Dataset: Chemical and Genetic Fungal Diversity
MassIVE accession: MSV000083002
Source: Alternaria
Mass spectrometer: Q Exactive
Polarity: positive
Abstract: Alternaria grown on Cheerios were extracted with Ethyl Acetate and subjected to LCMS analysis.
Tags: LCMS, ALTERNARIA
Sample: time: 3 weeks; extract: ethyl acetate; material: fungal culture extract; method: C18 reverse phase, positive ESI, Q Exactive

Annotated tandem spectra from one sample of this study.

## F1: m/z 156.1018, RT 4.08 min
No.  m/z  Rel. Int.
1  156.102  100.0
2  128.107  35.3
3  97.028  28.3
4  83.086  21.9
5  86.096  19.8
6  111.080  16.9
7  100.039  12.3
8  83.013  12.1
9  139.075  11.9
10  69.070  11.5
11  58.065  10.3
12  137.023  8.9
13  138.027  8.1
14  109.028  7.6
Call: Ion formula C8H14NO2+; adduct and structure open. Estimated probability 1.00.
Peak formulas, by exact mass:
- m/z 58.065 C3H8N+ (C5H6O2 lost)
- m/z 69.070 C5H9+ (C3H5NO2 lost)
- m/z 83.013 C4H3O2+ (C4H11N lost)
- m/z 83.086 C6H11+ (C2H3NO2 lost)
- m/z 86.096 C5H12N+ (C3H2O2 lost)
- m/z 97.028 C5H5O2+ (C3H9N lost)
- m/z 100.039 C4H6NO2+ (C4H8 lost)
- m/z 111.080 C7H11O+ (CH3NO lost)
- m/z 128.107 C7H14NO+ (CO lost)
- m/z 139.075 C8H11O2+ (NH3 lost)
- m/z 156.102 C8H14NO2+ (precursor)

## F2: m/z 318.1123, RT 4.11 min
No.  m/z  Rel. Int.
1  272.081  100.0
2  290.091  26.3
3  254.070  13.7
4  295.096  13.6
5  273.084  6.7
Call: No confident match or formula.

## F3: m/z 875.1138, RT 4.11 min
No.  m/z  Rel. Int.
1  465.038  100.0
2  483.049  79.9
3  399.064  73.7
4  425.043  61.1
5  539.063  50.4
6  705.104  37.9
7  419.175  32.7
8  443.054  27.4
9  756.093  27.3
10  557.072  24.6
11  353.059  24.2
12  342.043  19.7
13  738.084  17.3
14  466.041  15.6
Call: Unknown.

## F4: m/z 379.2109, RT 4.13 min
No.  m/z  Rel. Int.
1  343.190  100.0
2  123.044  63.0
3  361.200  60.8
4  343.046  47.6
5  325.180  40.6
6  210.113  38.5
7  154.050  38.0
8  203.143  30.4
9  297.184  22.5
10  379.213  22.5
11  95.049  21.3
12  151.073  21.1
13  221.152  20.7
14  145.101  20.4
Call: Likely formula C21H30O6 ([M+H]+, ion C21H31O6+). Estimated probability 0.92.
Peak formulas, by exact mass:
- m/z 95.049 C6H7O+
- m/z 123.044 C7H7O2+
- m/z 145.101 C11H13+
- m/z 203.143 C14H19O+
- m/z 297.184 C20H25O2+ (CH6O4 lost)
- m/z 325.180 C21H25O3+ (3 H2O lost)
- m/z 343.190 C21H27O4+ (2 H2O lost)
- m/z 361.200 C21H29O5+ (H2O lost)
- m/z 379.213 C21H31O6+ (precursor)

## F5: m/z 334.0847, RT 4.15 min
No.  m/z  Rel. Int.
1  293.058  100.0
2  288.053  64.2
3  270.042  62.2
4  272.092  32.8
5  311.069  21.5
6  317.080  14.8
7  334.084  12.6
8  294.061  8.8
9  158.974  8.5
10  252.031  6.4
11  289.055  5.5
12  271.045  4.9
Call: Not annotated.

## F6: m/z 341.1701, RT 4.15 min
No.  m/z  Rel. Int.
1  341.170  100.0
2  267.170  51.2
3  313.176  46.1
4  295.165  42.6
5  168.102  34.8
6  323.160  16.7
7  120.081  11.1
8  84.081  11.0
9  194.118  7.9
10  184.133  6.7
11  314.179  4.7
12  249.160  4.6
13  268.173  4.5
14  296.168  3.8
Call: Likely formula C16H24N2O6 ([M+H]+, ion C16H25N2O6+). Estimated probability 0.86.
Peak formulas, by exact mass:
- m/z 84.081 C5H10N+
- m/z 120.081 C8H10N+
- m/z 168.102 C9H14NO2+
- m/z 184.133 C10H18NO2+
- m/z 194.118 C11H16NO2+
- m/z 249.160 C14H21N2O2+ (C2H4O4 lost)
- m/z 267.170 C14H23N2O3+ (C2H2O3 lost)
- m/z 295.165 C15H23N2O4+ (CH2O2 lost)
- m/z 313.176 C15H25N2O5+ (CO lost)
- m/z 323.160 C16H23N2O5+ (H2O lost)
- m/z 341.170 C16H25N2O6+ (precursor)

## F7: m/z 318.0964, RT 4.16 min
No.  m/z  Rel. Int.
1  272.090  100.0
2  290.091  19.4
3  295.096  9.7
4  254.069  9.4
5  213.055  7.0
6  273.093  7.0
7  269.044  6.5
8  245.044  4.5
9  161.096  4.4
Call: No annotation.

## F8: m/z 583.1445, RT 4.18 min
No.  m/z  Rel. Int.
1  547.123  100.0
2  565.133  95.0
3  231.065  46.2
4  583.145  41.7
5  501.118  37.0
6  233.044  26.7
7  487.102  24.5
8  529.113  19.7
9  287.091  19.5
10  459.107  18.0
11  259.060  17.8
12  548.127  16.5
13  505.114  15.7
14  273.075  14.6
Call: Ion formula C29H27O13+; adduct and structure open. Estimated probability 0.99.
Peak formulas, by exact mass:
- m/z 231.065 C13H11O4+
- m/z 233.044 C12H9O5+
- m/z 259.060 C14H11O5+
- m/z 273.075 C15H13O5+
- m/z 287.091 C16H15O5+
- m/z 459.107 C26H19O8+
- m/z 487.102 C27H19O9+ (C2H8O4 lost)
- m/z 501.118 C28H21O9+ (CH6O4 lost)
- m/z 505.114 C27H21O10+ (C2H6O3 lost)
- m/z 529.113 C29H21O10+ (3 H2O lost)
- m/z 547.123 C29H23O11+ (2 H2O lost)
- m/z 565.133 C29H25O12+ (H2O lost)
- m/z 583.145 C29H27O13+ (precursor)

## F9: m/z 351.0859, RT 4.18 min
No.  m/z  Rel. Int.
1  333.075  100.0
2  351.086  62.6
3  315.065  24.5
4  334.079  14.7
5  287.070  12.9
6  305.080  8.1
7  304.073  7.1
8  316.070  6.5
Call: Likely formula C20H14O6 ([M+H]+, ion C20H15O6+). Estimated probability 0.89.
Peak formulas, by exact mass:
- m/z 287.070 C19H11O3+ (CH2O2 + H2O lost)
- m/z 305.080 C19H13O4+ (CH2O2 lost)
- m/z 315.065 C20H11O4+ (2 H2O lost)
- m/z 333.075 C20H13O5+ (H2O lost)
- m/z 351.086 C20H15O6+ (precursor)
Possible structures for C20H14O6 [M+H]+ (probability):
- Stemphyltoxin II, O=C1CCC2(O)c3c(ccc(O)c31)-c1ccc(O)c3c1C2C1OC1C3=O (0.10)
- O=C1C=Cc2c3c4c(c(O)ccc4c4ccc(O)c1c24)C(O)C(O)C3O (0.09)
- Alteichin, O=C1CC(O)C2c3c(ccc(O)c31)-c1ccc(O)c3c1C2(O)C=CC3=O (0.04)
- other (0.77)

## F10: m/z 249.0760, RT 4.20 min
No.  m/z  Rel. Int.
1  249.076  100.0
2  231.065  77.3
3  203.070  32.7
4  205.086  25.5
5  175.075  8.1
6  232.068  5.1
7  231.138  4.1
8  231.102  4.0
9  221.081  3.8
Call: Ion formula C13H13O5+; adduct and structure open. Estimated probability 0.99.
Peak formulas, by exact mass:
- m/z 175.075 C11H11O2+ (C2H2O3 lost)
- m/z 203.070 C12H11O3+ (CH2O2 lost)
- m/z 205.086 C12H13O3+ (CO2 lost)
- m/z 221.081 C12H13O4+ (CO lost)
- m/z 231.065 C13H11O4+ (H2O lost)
- m/z 249.076 C13H13O5+ (precursor)

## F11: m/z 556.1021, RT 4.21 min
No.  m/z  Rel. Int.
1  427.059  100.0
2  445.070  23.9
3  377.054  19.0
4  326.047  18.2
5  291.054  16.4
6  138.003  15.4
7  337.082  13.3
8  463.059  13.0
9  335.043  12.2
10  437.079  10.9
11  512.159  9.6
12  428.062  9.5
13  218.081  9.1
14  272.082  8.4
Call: No confident match or formula.

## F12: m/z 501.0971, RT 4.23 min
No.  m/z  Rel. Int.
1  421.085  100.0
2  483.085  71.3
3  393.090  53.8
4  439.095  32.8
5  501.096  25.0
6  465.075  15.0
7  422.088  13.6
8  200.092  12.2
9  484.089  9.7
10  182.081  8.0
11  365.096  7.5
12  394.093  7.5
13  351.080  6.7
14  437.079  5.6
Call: No annotation.

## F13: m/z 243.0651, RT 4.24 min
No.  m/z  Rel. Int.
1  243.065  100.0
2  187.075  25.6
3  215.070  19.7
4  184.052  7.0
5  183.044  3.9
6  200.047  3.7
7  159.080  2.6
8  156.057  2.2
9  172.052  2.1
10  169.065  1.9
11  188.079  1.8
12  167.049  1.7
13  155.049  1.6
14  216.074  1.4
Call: Ion formula C14H11O4+; adduct and structure open. Estimated probability 1.00.
Peak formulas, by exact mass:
- m/z 155.049 C11H7O+ (C3H4O3 lost)
- m/z 159.080 C11H11O+ (C3O3 lost)
- m/z 167.049 C12H7O+ (C2H4O3 lost)
- m/z 169.065 C12H9O+ (C2H2O3 lost)
- m/z 183.044 C12H7O2+ (C2H4O2 lost)
- m/z 184.052 C12H8O2+•
- m/z 187.075 C12H11O2+ (C2O2 lost)
- m/z 200.047 C12H8O3+•
- m/z 215.070 C13H11O3+ (CO lost)
- m/z 243.065 C14H11O4+ (precursor)

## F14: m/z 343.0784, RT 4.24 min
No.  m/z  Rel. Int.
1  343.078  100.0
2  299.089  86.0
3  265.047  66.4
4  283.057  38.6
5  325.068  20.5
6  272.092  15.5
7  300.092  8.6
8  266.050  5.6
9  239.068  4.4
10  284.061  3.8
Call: Likely formula C16H16O7 ([M+Na]+, ion C16H16NaO7+). Estimated probability 0.96.
Peak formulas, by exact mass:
- m/z 239.068 C13H12NaO3+
- m/z 265.047 C14H10NaO4+ (C2H6O3 lost)
- m/z 283.057 C14H12NaO5+ (C2H4O2 lost)
- m/z 299.089 C15H16NaO5+ (CO2 lost)
- m/z 325.068 C16H14NaO6+ (H2O lost)
- m/z 343.078 C16H16NaO7+ (precursor)

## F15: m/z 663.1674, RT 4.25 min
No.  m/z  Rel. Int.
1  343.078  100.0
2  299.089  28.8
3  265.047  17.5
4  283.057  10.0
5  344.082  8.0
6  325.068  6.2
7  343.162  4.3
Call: Ion formula C32H32NaO14+; adduct and structure open. Estimated probability 0.98.
Peak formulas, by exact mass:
- m/z 265.047 C14H10NaO4+
- m/z 283.057 C14H12NaO5+
- m/z 299.089 C15H16NaO5+
- m/z 325.068 C16H14NaO6+
- m/z 343.078 C16H16NaO7+

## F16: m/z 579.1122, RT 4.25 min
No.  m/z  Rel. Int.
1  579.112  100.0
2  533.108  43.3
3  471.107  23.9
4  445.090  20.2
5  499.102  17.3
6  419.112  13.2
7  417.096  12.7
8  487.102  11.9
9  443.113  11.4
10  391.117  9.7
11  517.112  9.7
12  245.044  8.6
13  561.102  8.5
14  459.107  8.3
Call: Ion formula C29H23O13+; adduct and structure open. Estimated probability 0.99.
Peak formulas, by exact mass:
- m/z 245.044 C13H9O5+
- m/z 391.117 C23H19O6+
- m/z 417.096 C24H17O7+
- m/z 419.112 C24H19O7+
- m/z 443.113 C26H19O7+
- m/z 445.090 C25H17O8+
- m/z 459.107 C26H19O8+
- m/z 471.107 C27H19O8+
- m/z 487.102 C27H19O9+ (C2H4O4 lost)
- m/z 499.102 C28H19O9+ (CH4O4 lost)
- m/z 517.112 C28H21O10+ (CH2O3 lost)
- m/z 533.108 C28H21O11+ (CH2O2 lost)
- m/z 561.102 C29H21O12+ (H2O lost)
- m/z 579.112 C29H23O13+ (precursor)

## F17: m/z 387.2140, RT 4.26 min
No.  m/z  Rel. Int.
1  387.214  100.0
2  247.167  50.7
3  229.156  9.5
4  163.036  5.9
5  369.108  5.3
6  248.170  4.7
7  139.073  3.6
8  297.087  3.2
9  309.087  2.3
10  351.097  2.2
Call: Likely formula C21H32O5 ([M+Na]+, ion C21H32NaO5+). Class: Prenol lipids. Estimated probability 0.91.
Peak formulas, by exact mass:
- m/z 139.073 C6H12NaO2+
- m/z 163.036 C7H8NaO3+
- m/z 229.156 C14H22NaO+
- m/z 247.167 C14H24NaO2+
- m/z 387.214 C21H32NaO5+ (precursor)
Possible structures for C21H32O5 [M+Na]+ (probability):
- Tricycloalternarene E, CC(CO)CCCC(C)C1=CCC2(C)OC3=C(CC12O)C(=O)C(O)CC3 (0.04)
- Tricycloalternarene 6a, CC(CCC(O)C(C)(C)O)C1=CCC2(C)OC3=C(CC12)C(=O)CCC3O (0.03)
- Tricycloalternarene 6b, CC(CCC(O)C(C)(C)O)C1=CCC2(C)OC3=C(CC12)C(=O)C(O)CC3 (0.03)
- other (0.90)

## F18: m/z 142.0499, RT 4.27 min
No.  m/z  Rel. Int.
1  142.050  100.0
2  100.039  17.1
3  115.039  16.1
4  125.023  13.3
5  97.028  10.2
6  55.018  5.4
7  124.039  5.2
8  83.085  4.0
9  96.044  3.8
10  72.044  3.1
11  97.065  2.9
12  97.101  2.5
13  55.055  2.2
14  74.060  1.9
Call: Ion formula C6H8NO3+; adduct and structure open. Estimated probability 0.99.
Peak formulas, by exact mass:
- m/z 55.018 C3H3O+ (C3H5NO2 lost)
- m/z 55.055 C4H7+ (C2HNO3 lost)
- m/z 72.044 C3H6NO+ (C3H2O2 lost)
- m/z 96.044 C5H6NO+ (CH2O2 lost)
- m/z 97.028 C5H5O2+ (CH3NO lost)
- m/z 100.039 C4H6NO2+ (C2H2O lost)
- m/z 115.039 C5H7O3+ (HCN lost)
- m/z 124.039 C6H6NO2+ (H2O lost)
- m/z 125.023 C6H5O3+ (NH3 lost)
- m/z 142.050 C6H8NO3+ (precursor)

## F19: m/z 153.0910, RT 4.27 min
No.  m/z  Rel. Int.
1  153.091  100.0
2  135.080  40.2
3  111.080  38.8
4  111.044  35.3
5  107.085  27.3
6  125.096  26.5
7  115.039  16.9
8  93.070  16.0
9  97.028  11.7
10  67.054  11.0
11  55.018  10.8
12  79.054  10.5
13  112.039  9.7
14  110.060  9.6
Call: Ion formula C9H13O2+; adduct and structure open. Estimated probability 1.00.
Peak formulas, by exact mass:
- m/z 55.018 C3H3O+ (C6H10O lost)
- m/z 67.054 C5H7+ (C4H6O2 lost)
- m/z 79.054 C6H7+ (C3H6O2 lost)
- m/z 93.070 C7H9+ (C2H4O2 lost)
- m/z 97.028 C5H5O2+ (C4H8 lost)
- m/z 107.085 C8H11+ (CH2O2 lost)
- m/z 111.044 C6H7O2+ (C3H6 lost)
- m/z 111.080 C7H11O+ (C2H2O lost)
- m/z 125.096 C8H13O+ (CO lost)
- m/z 135.080 C9H11O+ (H2O lost)
- m/z 153.091 C9H13O2+ (precursor)

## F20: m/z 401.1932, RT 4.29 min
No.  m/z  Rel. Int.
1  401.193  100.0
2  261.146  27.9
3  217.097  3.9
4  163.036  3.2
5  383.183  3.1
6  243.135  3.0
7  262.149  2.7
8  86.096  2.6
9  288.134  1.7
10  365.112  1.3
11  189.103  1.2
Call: Likely formula C21H30O6 ([M+Na]+, ion C21H30NaO6+). Estimated probability 0.91.
Peak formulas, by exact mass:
- m/z 163.036 C7H8NaO3+
- m/z 243.135 C14H20NaO2+
- m/z 261.146 C14H22NaO3+
- m/z 383.183 C21H28NaO5+ (H2O lost)
- m/z 401.193 C21H30NaO6+ (precursor)
